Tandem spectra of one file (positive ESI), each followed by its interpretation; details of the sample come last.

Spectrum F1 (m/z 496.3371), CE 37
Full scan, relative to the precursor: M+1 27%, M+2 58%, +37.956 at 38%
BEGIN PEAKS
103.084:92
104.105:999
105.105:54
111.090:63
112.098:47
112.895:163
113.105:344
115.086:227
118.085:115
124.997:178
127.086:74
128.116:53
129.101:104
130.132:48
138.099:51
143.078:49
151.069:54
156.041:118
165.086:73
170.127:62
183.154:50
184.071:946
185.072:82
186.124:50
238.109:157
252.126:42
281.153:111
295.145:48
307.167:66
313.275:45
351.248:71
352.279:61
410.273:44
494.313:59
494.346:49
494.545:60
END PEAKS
lysophosphatidylcholine; LPC 16:0; C24H50NO7P; [M+H]+. tR 5.2 min.
Assigned peaks: 184.071 C5H15NO4P+; 156.041 C3H11NO4P+; 118.085 C5H12NO2+; 104.105 C5H14NO+

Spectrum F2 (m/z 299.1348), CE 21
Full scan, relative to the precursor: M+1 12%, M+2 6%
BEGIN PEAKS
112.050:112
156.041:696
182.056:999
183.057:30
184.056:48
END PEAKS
Composition C12H24KN2O4+; not identified further. This ion alone may not settle the call. tR 5.2 min.
Assigned peaks: 182.056 C7H13KNO2+ loss of C5H11NO2; 156.041 C5H11KNO2+ loss of C7H13NO2

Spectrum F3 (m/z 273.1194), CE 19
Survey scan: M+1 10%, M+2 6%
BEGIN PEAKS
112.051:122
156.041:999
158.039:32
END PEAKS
Composition C10H22KN2O4+; not identified further. This ion alone may not settle the call. tR 5.2 min.
Assigned peaks: 156.041 C5H11KNO2+ loss of C5H11NO2; 112.051 C4H11KN+ loss of C6H11NO4

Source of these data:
Source: Homo sapiens
Instrument: Agilent 6550 QTOF
Clinical group: unexplained infertility
Material: follicular fluid
Method: HILIC positive mode
Sample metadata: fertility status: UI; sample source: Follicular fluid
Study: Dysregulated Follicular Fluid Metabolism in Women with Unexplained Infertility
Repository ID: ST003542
